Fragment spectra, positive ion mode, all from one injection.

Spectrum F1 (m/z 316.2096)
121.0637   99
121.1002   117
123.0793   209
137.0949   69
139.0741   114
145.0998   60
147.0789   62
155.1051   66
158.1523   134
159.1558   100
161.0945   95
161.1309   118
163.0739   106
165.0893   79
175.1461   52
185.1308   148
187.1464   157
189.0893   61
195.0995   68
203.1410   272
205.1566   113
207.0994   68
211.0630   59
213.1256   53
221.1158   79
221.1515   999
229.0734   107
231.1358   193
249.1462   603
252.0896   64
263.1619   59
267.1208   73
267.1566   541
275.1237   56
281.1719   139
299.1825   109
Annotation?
The ion is C16H30NO5+. Retention 7.1 min.
Assigned peaks: m/z 121.0637 C8H9O+; m/z 121.1002 C9H13+; m/z 123.0793 C8H11O+; m/z 137.0949 C9H13O+; m/z 139.0741 C8H11O2+; m/z 145.0998 C11H13+; m/z 147.0789 C10H11O+; m/z 155.1051 C9H15O2+; m/z 158.1523 C9H20NO+; m/z 161.0945 C11H13O+; m/z 161.1309 C12H17+; m/z 163.0739 C10H11O2+; m/z 165.0893 C10H13O2+; m/z 175.1461 C13H19+; m/z 185.1308 C14H17+; m/z 187.1464 C14H19+; m/z 203.1410 C14H19O+; m/z 205.1566 C14H21O+; m/z 213.1256 C15H17O+; m/z 221.1158 C13H17O3+ (C3H13NO2 lost); m/z 221.1515 C14H21O2+ (C2H9NO3 lost); m/z 231.1358 C15H19O2+ (CH11NO3 lost); m/z 249.1462 C15H21O3+ (CH9NO2 lost); m/z 263.1619 C16H23O3+ (2 H2O + NH3 lost); m/z 267.1566 C15H23O4+ (CH7NO lost); m/z 281.1719 C16H25O4+ (H2O + NH3 lost); m/z 299.1825 C16H27O5+ (NH3 lost)

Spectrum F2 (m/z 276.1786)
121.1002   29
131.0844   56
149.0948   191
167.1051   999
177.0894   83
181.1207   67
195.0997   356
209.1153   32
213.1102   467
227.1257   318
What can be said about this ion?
The ion is C13H26NO5+. Retention 7.2 min.
Assigned peaks: m/z 131.0844 C10H11+; m/z 149.0948 C10H13O+; m/z 167.1051 C10H15O2+; m/z 177.0894 C11H13O2+ (C2H13NO3 lost); m/z 181.1207 C11H17O2+ (C2H9NO3 lost); m/z 195.0997 C11H15O3+ (C2H11NO2 lost); m/z 213.1102 C11H17O4+ (C2H9NO lost); m/z 227.1257 C12H19O4+ (CH7NO lost)

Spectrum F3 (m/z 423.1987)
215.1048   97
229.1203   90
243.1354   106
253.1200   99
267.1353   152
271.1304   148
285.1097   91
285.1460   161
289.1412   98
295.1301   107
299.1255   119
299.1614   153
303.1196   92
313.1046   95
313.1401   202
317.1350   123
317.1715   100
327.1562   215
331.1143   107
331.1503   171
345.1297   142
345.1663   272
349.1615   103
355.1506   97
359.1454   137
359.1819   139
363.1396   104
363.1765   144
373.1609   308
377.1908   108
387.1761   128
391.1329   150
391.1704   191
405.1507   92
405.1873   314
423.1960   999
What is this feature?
C22H31O8+; most likely C22H30O8 as [M+H]+. No structure assigned. Retention 7.0 min.
Assigned peaks: m/z 215.1048 C14H15O2+; m/z 229.1203 C15H17O2+; m/z 243.1354 C16H19O2+; m/z 271.1304 C17H19O3+; m/z 285.1460 C18H21O3+; m/z 289.1412 C17H21O4+; m/z 295.1301 C19H19O3+; m/z 299.1614 C19H23O3+; m/z 303.1196 C17H19O5+; m/z 313.1401 C19H21O4+; m/z 317.1350 C18H21O5+; m/z 317.1715 C19H25O4+; m/z 327.1562 C20H23O4+ (C2H8O4 lost); m/z 331.1503 C19H23O5+ (C3H8O3 lost); m/z 345.1297 C19H21O6+ (C3H10O2 lost); m/z 345.1663 C20H25O5+ (C2H6O3 lost); m/z 349.1615 C19H25O6+ (C3H6O2 lost); m/z 355.1506 C21H23O5+ (CH8O3 lost); m/z 359.1454 C20H23O6+ (C2H8O2 lost); m/z 359.1819 C21H27O5+ (CH2O2 + H2O lost); m/z 363.1396 C19H23O7+ (C3H8O lost); m/z 363.1765 C20H27O6+ (C2H4O2 lost); m/z 373.1609 C21H25O6+ (CH6O2 lost); m/z 387.1761 C22H27O6+ (2 H2O lost); m/z 405.1873 C22H29O7+ (H2O lost); m/z 423.1960 C22H31O8+ (precursor)

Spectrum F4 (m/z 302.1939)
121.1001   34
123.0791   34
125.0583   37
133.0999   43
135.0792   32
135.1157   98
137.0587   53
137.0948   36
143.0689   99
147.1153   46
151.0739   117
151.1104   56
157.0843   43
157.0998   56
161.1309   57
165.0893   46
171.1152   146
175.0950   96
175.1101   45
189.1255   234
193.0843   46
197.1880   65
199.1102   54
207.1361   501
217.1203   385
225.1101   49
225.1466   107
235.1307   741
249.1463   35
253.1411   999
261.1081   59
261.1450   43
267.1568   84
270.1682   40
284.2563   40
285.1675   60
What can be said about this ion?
The ion is C15H28NO5+. Retention 6.9 min.
Assigned peaks: m/z 133.0999 C10H13+; m/z 135.1157 C10H15+; m/z 137.0587 C8H9O2+; m/z 143.0689 C7H11O3+; m/z 147.1153 C11H15+; m/z 151.0739 C9H11O2+; m/z 151.1104 C10H15O+; m/z 157.0843 C8H13O3+; m/z 157.0998 C12H13+; m/z 161.1309 C12H17+; m/z 165.0893 C10H13O2+; m/z 171.1152 C13H15+; m/z 175.0950 C8H15O4+; m/z 175.1101 C12H15O+; m/z 189.1255 C13H17O+; m/z 197.1880 C13H25O+; m/z 199.1102 C14H15O+; m/z 207.1361 C13H19O2+ (C2H9NO3 lost); m/z 217.1203 C14H17O2+ (CH11NO3 lost); m/z 225.1101 C12H17O4+ (C3H11NO lost); m/z 225.1466 C13H21O3+ (C2H7NO2 lost); m/z 235.1307 C14H19O3+ (CH9NO2 lost); m/z 253.1411 C14H21O4+ (CH7NO lost); m/z 267.1568 C15H23O4+ (H2O + NH3 lost); m/z 285.1675 C15H25O5+ (NH3 lost)

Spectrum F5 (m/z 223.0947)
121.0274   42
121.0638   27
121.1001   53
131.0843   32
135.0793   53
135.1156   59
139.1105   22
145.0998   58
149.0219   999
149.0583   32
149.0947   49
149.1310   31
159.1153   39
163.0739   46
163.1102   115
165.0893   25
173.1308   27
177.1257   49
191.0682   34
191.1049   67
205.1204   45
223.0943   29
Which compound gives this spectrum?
The ion is C12H15O4+. Retention 7.1 min.
Assigned peaks: m/z 121.0274 C7H5O2+; m/z 121.1001 C9H13+; m/z 135.0793 C9H11O+ (C3H4O3 lost); m/z 135.1156 C10H15+ (C2O4 lost); m/z 145.0998 C11H13+ (CH2O4 lost); m/z 149.0219 C8H5O3+ (C4H10O lost); m/z 149.0947 C10H13O+ (C2H2O3 lost); m/z 163.0739 C10H11O2+ (C2H4O2 lost); m/z 223.0943 C12H15O4+ (precursor)

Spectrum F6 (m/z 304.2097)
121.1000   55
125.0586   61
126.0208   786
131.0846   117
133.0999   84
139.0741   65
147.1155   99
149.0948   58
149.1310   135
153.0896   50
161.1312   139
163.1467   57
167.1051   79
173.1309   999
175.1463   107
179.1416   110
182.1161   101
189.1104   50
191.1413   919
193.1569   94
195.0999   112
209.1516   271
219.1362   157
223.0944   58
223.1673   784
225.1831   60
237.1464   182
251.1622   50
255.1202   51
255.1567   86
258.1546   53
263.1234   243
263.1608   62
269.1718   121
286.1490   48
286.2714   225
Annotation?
C15H30NO5+; most likely C15H26O5 as [M+NH4]+. No structure assigned. Retention 7.2 min.
Assigned peaks: m/z 121.1000 C9H13+; m/z 125.0586 C7H9O2+; m/z 131.0846 C10H11+; m/z 133.0999 C10H13+; m/z 139.0741 C8H11O2+; m/z 147.1155 C11H15+; m/z 149.0948 C10H13O+; m/z 149.1310 C11H17+; m/z 153.0896 C9H13O2+; m/z 161.1312 C12H17+; m/z 163.1467 C12H19+; m/z 167.1051 C10H15O2+; m/z 173.1309 C13H17+; m/z 175.1463 C13H19+; m/z 179.1416 C12H19O+; m/z 189.1104 C9H17O4+; m/z 191.1413 C13H19O+; m/z 193.1569 C13H21O+; m/z 209.1516 C13H21O2+ (C2H9NO3 lost); m/z 219.1362 C14H19O2+ (CH11NO3 lost); m/z 223.1673 C14H23O2+ (CH7NO3 lost); m/z 225.1831 C14H25O2+ (CH5NO3 lost); m/z 237.1464 C14H21O3+ (CH9NO2 lost); m/z 251.1622 C15H23O3+ (2 H2O + NH3 lost); m/z 255.1567 C14H23O4+ (CH7NO lost); m/z 269.1718 C15H25O4+ (H2O + NH3 lost)

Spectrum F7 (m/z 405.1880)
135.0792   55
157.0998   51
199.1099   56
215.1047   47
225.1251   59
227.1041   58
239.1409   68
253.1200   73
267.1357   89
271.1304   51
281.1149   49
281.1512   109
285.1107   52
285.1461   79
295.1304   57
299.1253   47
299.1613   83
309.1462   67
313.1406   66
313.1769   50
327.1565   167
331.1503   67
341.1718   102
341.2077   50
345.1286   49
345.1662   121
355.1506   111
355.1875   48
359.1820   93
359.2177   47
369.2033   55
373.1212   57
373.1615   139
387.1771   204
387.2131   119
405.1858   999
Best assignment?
The ion is C22H29O7+. Retention 7.1 min.
Assigned peaks: m/z 135.0792 C9H11O+; m/z 157.0998 C12H13+; m/z 199.1099 C14H15O+; m/z 215.1047 C14H15O2+; m/z 225.1251 C16H17O+; m/z 227.1041 C15H15O2+; m/z 239.1409 C17H19O+; m/z 253.1200 C17H17O2+; m/z 267.1357 C18H19O2+; m/z 271.1304 C17H19O3+; m/z 281.1512 C19H21O2+; m/z 285.1461 C18H21O3+; m/z 295.1304 C19H19O3+; m/z 299.1253 C18H19O4+; m/z 299.1613 C19H23O3+; m/z 309.1462 C20H21O3+ (C2H8O4 lost); m/z 313.1406 C19H21O4+ (C3H8O3 lost); m/z 313.1769 C20H25O3+ (C2H4O4 lost); m/z 327.1565 C20H23O4+ (C2H6O3 lost); m/z 331.1503 C19H23O5+ (C3H6O2 lost); m/z 341.1718 C21H25O4+ (CH2O2 + H2O lost); m/z 345.1662 C20H25O5+ (C2H4O2 lost); m/z 355.1506 C21H23O5+ (CH6O2 lost); m/z 359.1820 C21H27O5+ (CH2O2 lost); m/z 373.1615 C21H25O6+ (CH4O lost); m/z 387.1771 C22H27O6+ (H2O lost); m/z 405.1858 C22H29O7+ (precursor)

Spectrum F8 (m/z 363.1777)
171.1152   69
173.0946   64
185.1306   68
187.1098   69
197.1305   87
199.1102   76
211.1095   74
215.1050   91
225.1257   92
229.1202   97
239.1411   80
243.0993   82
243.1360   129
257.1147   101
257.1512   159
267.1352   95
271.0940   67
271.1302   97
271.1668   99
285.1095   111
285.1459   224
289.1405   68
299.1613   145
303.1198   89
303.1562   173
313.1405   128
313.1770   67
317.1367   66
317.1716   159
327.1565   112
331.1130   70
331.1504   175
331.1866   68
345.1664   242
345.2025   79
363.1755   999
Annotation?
The ion is C20H27O6+. Retention 7.0 min.
Assigned peaks: m/z 171.1152 C13H15+; m/z 173.0946 C12H13O+; m/z 185.1306 C14H17+; m/z 187.1098 C13H15O+; m/z 197.1305 C15H17+; m/z 199.1102 C14H15O+; m/z 211.1095 C15H15O+; m/z 215.1050 C14H15O2+; m/z 225.1257 C16H17O+; m/z 229.1202 C15H17O2+; m/z 239.1411 C17H19O+; m/z 243.0993 C15H15O3+; m/z 243.1360 C16H19O2+; m/z 257.1147 C16H17O3+; m/z 257.1512 C17H21O2+; m/z 267.1352 C18H19O2+ (C2H8O4 lost); m/z 271.1302 C17H19O3+ (C3H8O3 lost); m/z 271.1668 C18H23O2+ (C2H4O4 lost); m/z 285.1095 C17H17O4+ (C3H10O2 lost); m/z 285.1459 C18H21O3+ (C2H6O3 lost); m/z 289.1405 C17H21O4+ (C3H6O2 lost); m/z 299.1613 C19H23O3+ (CH2O2 + H2O lost); m/z 303.1198 C17H19O5+ (C3H8O lost); m/z 303.1562 C18H23O4+ (C2H4O2 lost); m/z 313.1405 C19H21O4+ (CH6O2 lost); m/z 317.1716 C19H25O4+ (CH2O2 lost); m/z 327.1565 C20H23O4+ (2 H2O lost); m/z 331.1504 C19H23O5+ (CH4O lost); m/z 345.1664 C20H25O5+ (H2O lost); m/z 363.1755 C20H27O6+ (precursor)

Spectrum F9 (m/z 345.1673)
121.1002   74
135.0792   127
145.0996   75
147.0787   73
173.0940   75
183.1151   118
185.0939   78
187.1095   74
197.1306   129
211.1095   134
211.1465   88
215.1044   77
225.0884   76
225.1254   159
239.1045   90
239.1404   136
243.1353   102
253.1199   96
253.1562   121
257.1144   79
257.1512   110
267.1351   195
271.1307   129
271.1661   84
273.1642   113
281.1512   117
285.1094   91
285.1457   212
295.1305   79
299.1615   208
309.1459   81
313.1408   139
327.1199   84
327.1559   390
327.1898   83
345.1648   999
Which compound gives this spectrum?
The ion is C20H25O5+. Possibly an in-source product of F8. Retention 7.1 min.
Assigned peaks: m/z 121.1002 C9H13+; m/z 135.0792 C9H11O+; m/z 145.0996 C11H13+; m/z 147.0787 C10H11O+; m/z 173.0940 C12H13O+; m/z 183.1151 C14H15+; m/z 185.0939 C13H13O+; m/z 187.1095 C13H15O+; m/z 197.1306 C15H17+; m/z 211.1095 C15H15O+; m/z 211.1465 C16H19+; m/z 215.1044 C14H15O2+; m/z 225.0884 C15H13O2+; m/z 225.1254 C16H17O+; m/z 239.1045 C16H15O2+; m/z 239.1404 C17H19O+; m/z 243.1353 C16H19O2+; m/z 253.1199 C17H17O2+ (C3H8O3 lost); m/z 253.1562 C18H21O+ (C2H4O4 lost); m/z 257.1144 C16H17O3+ (C4H8O2 lost); m/z 257.1512 C17H21O2+ (C3H4O3 lost); m/z 267.1351 C18H19O2+ (C2H6O3 lost); m/z 271.1307 C17H19O3+ (C3H6O2 lost); m/z 271.1661 C18H23O2+ (C2H2O3 lost); m/z 281.1512 C19H21O2+ (CH2O2 + H2O lost); m/z 285.1094 C17H17O4+ (C3H8O lost); m/z 285.1457 C18H21O3+ (C2H4O2 lost); m/z 295.1305 C19H19O3+ (CH6O2 lost); m/z 299.1615 C19H23O3+ (CH2O2 lost); m/z 309.1459 C20H21O3+ (2 H2O lost); m/z 313.1408 C19H21O4+ (CH4O lost); m/z 327.1559 C20H23O4+ (H2O lost); m/z 345.1648 C20H25O5+ (precursor)

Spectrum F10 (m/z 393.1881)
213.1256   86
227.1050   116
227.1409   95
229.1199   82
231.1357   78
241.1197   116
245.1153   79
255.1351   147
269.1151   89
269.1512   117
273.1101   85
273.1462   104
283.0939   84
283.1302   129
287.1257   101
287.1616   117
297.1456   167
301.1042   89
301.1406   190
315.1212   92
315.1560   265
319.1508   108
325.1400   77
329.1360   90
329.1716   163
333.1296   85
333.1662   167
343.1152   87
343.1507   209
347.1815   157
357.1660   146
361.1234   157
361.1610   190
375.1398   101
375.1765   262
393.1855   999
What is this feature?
C21H29O7+; most likely C21H28O7 as [M+H]+. No structure assigned. Retention 6.9 min.
Assigned peaks: m/z 213.1256 C15H17O+; m/z 227.1050 C15H15O2+; m/z 227.1409 C16H19O+; m/z 229.1199 C15H17O2+; m/z 231.1357 C15H19O2+; m/z 241.1197 C16H17O2+; m/z 245.1153 C15H17O3+; m/z 255.1351 C17H19O2+; m/z 269.1512 C18H21O2+; m/z 273.1101 C16H17O4+; m/z 273.1462 C17H21O3+; m/z 283.1302 C18H19O3+; m/z 287.1257 C17H19O4+; m/z 287.1616 C18H23O3+; m/z 297.1456 C19H21O3+ (C2H8O4 lost); m/z 301.1406 C18H21O4+ (C3H8O3 lost); m/z 315.1560 C19H23O4+ (C2H6O3 lost); m/z 319.1508 C18H23O5+ (C3H6O2 lost); m/z 325.1400 C20H21O4+ (CH8O3 lost); m/z 329.1360 C19H21O5+ (C2H8O2 lost); m/z 329.1716 C20H25O4+ (CH2O2 + H2O lost); m/z 333.1296 C18H21O6+ (C3H8O lost); m/z 333.1662 C19H25O5+ (C2H4O2 lost); m/z 343.1507 C20H23O5+ (CH6O2 lost); m/z 347.1815 C20H27O5+ (CH2O2 lost); m/z 357.1660 C21H25O5+ (2 H2O lost); m/z 361.1610 C20H25O6+ (CH4O lost); m/z 375.1765 C21H27O6+ (H2O lost); m/z 393.1855 C21H29O7+ (precursor)

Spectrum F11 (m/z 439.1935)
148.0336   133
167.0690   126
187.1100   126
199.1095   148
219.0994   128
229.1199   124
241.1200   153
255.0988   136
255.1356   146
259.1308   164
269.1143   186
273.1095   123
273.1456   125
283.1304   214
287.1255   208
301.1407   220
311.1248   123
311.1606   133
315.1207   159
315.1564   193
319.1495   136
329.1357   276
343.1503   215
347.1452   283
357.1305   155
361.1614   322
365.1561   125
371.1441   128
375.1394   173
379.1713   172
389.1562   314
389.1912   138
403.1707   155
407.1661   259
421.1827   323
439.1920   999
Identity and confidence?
C22H31O9+; most likely C22H30O9 as [M+H]+. No structure assigned. Retention 7.1 min.
Assigned peaks: m/z 167.0690 C9H11O3+; m/z 187.1100 C13H15O+; m/z 199.1095 C14H15O+; m/z 219.0994 C13H15O3+; m/z 229.1199 C15H17O2+; m/z 241.1200 C16H17O2+; m/z 255.1356 C17H19O2+; m/z 259.1308 C16H19O3+; m/z 273.1095 C16H17O4+; m/z 273.1456 C17H21O3+; m/z 287.1255 C17H19O4+; m/z 301.1407 C18H21O4+; m/z 311.1248 C19H19O4+; m/z 311.1606 C20H23O3+; m/z 315.1564 C19H23O4+; m/z 329.1357 C19H21O5+; m/z 343.1503 C20H23O5+ (C2H8O4 lost); m/z 347.1452 C19H23O6+ (C3H8O3 lost); m/z 357.1305 C20H21O6+ (C2H10O3 lost); m/z 361.1614 C20H25O6+ (C2H6O3 lost); m/z 365.1561 C19H25O7+ (C3H6O2 lost); m/z 375.1394 C20H23O7+ (C2H8O2 lost); m/z 379.1713 C20H27O7+ (C2H4O2 lost); m/z 389.1562 C21H25O7+ (CH6O2 lost); m/z 403.1707 C22H27O7+ (2 H2O lost); m/z 407.1661 C21H27O8+ (CH4O lost); m/z 421.1827 C22H29O8+ (H2O lost); m/z 439.1920 C22H31O9+ (precursor)

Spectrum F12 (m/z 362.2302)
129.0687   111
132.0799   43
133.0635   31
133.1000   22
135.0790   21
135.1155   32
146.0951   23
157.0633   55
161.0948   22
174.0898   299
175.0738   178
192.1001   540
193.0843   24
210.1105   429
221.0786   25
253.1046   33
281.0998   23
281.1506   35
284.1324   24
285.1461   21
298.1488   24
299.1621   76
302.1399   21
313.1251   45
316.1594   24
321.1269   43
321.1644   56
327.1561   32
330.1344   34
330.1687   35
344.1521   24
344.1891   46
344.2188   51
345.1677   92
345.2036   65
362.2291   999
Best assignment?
The ion is C21H32NO4+. Retention 7.0 min.
Assigned peaks: m/z 129.0687 C10H9+; m/z 132.0799 C9H10N+; m/z 133.0635 C9H9O+; m/z 133.1000 C10H13+; m/z 135.1155 C10H15+; m/z 146.0951 C10H12N+; m/z 157.0633 C11H9O+; m/z 161.0948 C11H13O+; m/z 174.0898 C11H12NO+; m/z 175.0738 C11H11O2+; m/z 192.1001 C11H14NO2+; m/z 193.0843 C11H13O3+; m/z 210.1105 C11H16NO3+; m/z 221.0786 C12H13O4+; m/z 281.1506 C19H21O2+ (C2H11NO2 lost); m/z 299.1621 C19H23O3+ (C2H9NO lost); m/z 344.2188 C21H30NO3+ (H2O lost); m/z 345.2036 C21H29O4+ (NH3 lost); m/z 362.2291 C21H32NO4+ (precursor)

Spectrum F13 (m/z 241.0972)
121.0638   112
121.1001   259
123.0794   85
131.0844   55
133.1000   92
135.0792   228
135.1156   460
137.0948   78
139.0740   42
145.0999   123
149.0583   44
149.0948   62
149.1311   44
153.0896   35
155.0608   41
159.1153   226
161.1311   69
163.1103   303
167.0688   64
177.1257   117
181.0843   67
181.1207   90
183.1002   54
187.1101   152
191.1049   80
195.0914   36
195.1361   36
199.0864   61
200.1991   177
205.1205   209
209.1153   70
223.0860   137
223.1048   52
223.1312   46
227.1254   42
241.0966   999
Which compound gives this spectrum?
The ion is C13H18ClO2+. Retention 7.2 min.
Assigned peaks: m/z 121.0638 C8H9O+; m/z 121.1001 C9H13+; m/z 123.0794 C8H11O+; m/z 131.0844 C10H11+; m/z 133.1000 C10H13+; m/z 135.0792 C9H11O+; m/z 135.1156 C10H15+; m/z 137.0948 C9H13O+; m/z 139.0740 C8H11O2+; m/z 145.0999 C11H13+ (C2H5ClO2 lost); m/z 149.0583 C9H9O2+ (C4H9Cl lost); m/z 149.0948 C10H13O+ (C3H5ClO lost); m/z 149.1311 C11H17+ (C2HClO2 lost); m/z 153.0896 C9H13O2+ (C4H5Cl lost); m/z 155.0608 C9H12Cl+ (C4H6O2 lost); m/z 159.1153 C12H15+ (CH3ClO2 lost); m/z 161.1311 C12H17+ (CHClO2 lost); m/z 163.1103 C11H15O+ (C2H3ClO lost); m/z 177.1257 C12H17O+ (CHClO lost); m/z 181.1207 C11H17O2+ (C2HCl lost); m/z 187.1101 C13H15O+ (H3ClO lost); m/z 191.1049 C12H15O2+ (CH3Cl lost); m/z 195.0914 C12H16Cl+ (CH2O2 lost); m/z 199.0864 C11H16ClO+ (C2H2O lost); m/z 205.1205 C13H17O2+ (HCl lost); m/z 223.0860 C13H16ClO+ (H2O lost); m/z 241.0966 C13H18ClO2+ (precursor)

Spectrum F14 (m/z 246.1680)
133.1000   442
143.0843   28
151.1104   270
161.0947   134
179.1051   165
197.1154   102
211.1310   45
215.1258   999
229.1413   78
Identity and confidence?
The ion is C12H24NO4+. Retention 6.9 min.
Assigned peaks: m/z 133.1000 C10H13+; m/z 151.1104 C10H15O+ (C2H9NO3 lost); m/z 161.0947 C11H13O+ (CH11NO3 lost); m/z 179.1051 C11H15O2+ (CH9NO2 lost); m/z 197.1154 C11H17O3+ (CH7NO lost); m/z 211.1310 C12H19O3+ (H2O + NH3 lost); m/z 215.1258 C11H19O4+ (CH5N lost); m/z 229.1413 C12H21O4+ (NH3 lost)

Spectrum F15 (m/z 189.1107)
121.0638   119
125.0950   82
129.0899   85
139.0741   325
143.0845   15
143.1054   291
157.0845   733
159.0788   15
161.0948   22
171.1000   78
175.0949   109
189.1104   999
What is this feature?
The ion is C9H17O4+. Retention 7.2 min.
Assigned peaks: m/z 121.0638 C8H9O+ (CH8O3 lost); m/z 125.0950 C8H13O+ (CH2O2 + H2O lost); m/z 129.0899 C7H13O2+ (C2H4O2 lost); m/z 139.0741 C8H11O2+ (CH6O2 lost); m/z 143.1054 C8H15O2+ (CH2O2 lost); m/z 157.0845 C8H13O3+ (CH4O lost); m/z 171.1000 C9H15O3+ (H2O lost); m/z 175.0949 C8H15O4+ (CH2 lost); m/z 189.1104 C9H17O4+ (precursor)

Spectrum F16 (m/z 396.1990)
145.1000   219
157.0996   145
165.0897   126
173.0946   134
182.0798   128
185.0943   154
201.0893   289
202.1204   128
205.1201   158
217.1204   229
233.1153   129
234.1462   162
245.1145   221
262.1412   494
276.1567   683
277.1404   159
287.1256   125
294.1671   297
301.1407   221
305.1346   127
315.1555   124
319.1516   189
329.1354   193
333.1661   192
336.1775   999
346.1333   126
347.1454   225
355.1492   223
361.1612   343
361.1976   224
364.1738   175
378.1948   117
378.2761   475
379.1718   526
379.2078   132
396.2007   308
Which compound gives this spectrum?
The ion is C20H30NO7+. Retention 7.0 min.
Assigned peaks: m/z 145.1000 C11H13+; m/z 157.0996 C12H13+; m/z 165.0897 C10H13O2+; m/z 173.0946 C12H13O+; m/z 182.0798 C9H12NO3+; m/z 185.0943 C13H13O+; m/z 201.0893 C13H13O2+; m/z 202.1204 C13H16NO+; m/z 205.1201 C13H17O2+; m/z 217.1204 C14H17O2+; m/z 233.1153 C14H17O3+; m/z 234.1462 C14H20NO2+; m/z 245.1145 C15H17O3+; m/z 262.1412 C15H20NO3+; m/z 276.1567 C16H22NO3+; m/z 277.1404 C16H21O4+; m/z 287.1256 C17H19O4+; m/z 294.1671 C16H24NO4+; m/z 301.1407 C18H21O4+ (C2H9NO3 lost); m/z 305.1346 C17H21O5+ (C3H9NO2 lost); m/z 315.1555 C19H23O4+ (CH7NO3 lost); m/z 319.1516 C18H23O5+ (C2H7NO2 lost); m/z 329.1354 C19H21O5+ (CH9NO2 lost); m/z 333.1661 C19H25O5+ (CH5NO2 lost); m/z 336.1775 C18H26NO5+ (C2H4O2 lost); m/z 347.1454 C19H23O6+ (CH7NO lost); m/z 361.1612 C20H25O6+ (H2O + NH3 lost); m/z 379.1718 C20H27O7+ (NH3 lost); m/z 396.2007 C20H30NO7+ (precursor)

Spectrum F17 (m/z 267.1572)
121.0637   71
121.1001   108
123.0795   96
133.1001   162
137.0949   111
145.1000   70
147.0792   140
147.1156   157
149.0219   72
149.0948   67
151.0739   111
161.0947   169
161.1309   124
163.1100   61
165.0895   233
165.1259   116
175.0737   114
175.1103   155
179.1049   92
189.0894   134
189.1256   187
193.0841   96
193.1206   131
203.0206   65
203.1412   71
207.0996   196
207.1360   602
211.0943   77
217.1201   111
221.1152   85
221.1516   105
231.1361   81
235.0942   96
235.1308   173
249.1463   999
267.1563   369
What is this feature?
The ion is C15H23O4+. Retention 7.2 min.
Assigned peaks: m/z 121.0637 C8H9O+; m/z 121.1001 C9H13+; m/z 123.0795 C8H11O+; m/z 133.1001 C10H13+; m/z 137.0949 C9H13O+; m/z 145.1000 C11H13+; m/z 147.0792 C10H11O+; m/z 147.1156 C11H15+; m/z 149.0948 C10H13O+; m/z 151.0739 C9H11O2+; m/z 161.0947 C11H13O+; m/z 161.1309 C12H17+; m/z 163.1100 C11H15O+; m/z 165.0895 C10H13O2+; m/z 165.1259 C11H17O+; m/z 175.1103 C12H15O+ (C3H8O3 lost); m/z 179.1049 C11H15O2+ (C4H8O2 lost); m/z 189.0894 C12H13O2+ (C3H10O2 lost); m/z 189.1256 C13H17O+ (C2H6O3 lost); m/z 193.0841 C11H13O3+ (C4H10O lost); m/z 193.1206 C12H17O2+ (C3H6O2 lost); m/z 203.1412 C14H19O+ (CH2O2 + H2O lost); m/z 207.0996 C12H15O3+ (C3H8O lost); m/z 207.1360 C13H19O2+ (C2H4O2 lost); m/z 211.0943 C11H15O4+ (C4H8 lost); m/z 217.1201 C14H17O2+ (CH6O2 lost); m/z 221.1152 C13H17O3+ (C2H6O lost); m/z 221.1516 C14H21O2+ (CH2O2 lost); m/z 231.1361 C15H19O2+ (2 H2O lost); m/z 235.1308 C14H19O3+ (CH4O lost); m/z 249.1463 C15H21O3+ (H2O lost); m/z 267.1563 C15H23O4+ (precursor)

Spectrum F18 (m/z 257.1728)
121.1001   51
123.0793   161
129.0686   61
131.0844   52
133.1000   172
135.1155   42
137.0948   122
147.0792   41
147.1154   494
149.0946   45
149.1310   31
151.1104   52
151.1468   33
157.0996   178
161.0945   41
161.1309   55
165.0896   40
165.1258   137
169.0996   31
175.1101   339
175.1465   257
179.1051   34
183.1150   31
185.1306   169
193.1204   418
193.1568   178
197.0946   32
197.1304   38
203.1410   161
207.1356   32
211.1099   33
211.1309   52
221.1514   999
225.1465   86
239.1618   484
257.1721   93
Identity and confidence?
C14H25O4+; most likely C14H24O4 as [M+H]+. No structure assigned. Retention 7.1 min.
Assigned peaks: m/z 121.1001 C9H13+; m/z 123.0793 C8H11O+; m/z 129.0686 C10H9+; m/z 131.0844 C10H11+; m/z 133.1000 C10H13+; m/z 135.1155 C10H15+; m/z 137.0948 C9H13O+; m/z 147.1154 C11H15+; m/z 151.1104 C10H15O+; m/z 157.0996 C12H13+; m/z 161.0945 C11H13O+ (C3H12O3 lost); m/z 161.1309 C12H17+ (C2H8O4 lost); m/z 165.1258 C11H17O+ (C3H8O3 lost); m/z 175.1101 C12H15O+ (C2H10O3 lost); m/z 175.1465 C13H19+ (CH6O4 lost); m/z 185.1306 C14H17+ (H8O4 lost); m/z 193.1204 C12H17O2+ (C2H8O2 lost); m/z 193.1568 C13H21O+ (CH2O2 + H2O lost); m/z 203.1410 C14H19O+ (3 H2O lost); m/z 211.1309 C12H19O3+ (C2H6O lost); m/z 221.1514 C14H21O2+ (2 H2O lost); m/z 225.1465 C13H21O3+ (CH4O lost); m/z 239.1618 C14H23O3+ (H2O lost); m/z 257.1721 C14H25O4+ (precursor)

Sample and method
Listed for the study as a whole: Synechococcus, environmental samples
Acquired on: Orbitrap Fusion
Preparation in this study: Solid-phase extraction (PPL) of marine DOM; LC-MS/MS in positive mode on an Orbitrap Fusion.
Study design: Interlaboratory comparison of LC-MS analysis of marine dissolved organic matter and algal extracts. Samples include an algal extract, a marine DOM sample and dilutions of the algal extract in the marine DOM matrix, measured in positive mode.
Sample: material: algal extract diluted in marine DOM; method: positive mode MS2, Orbitrap Fusion
Study: DOM Interlab-LCMS 2021 - lab20
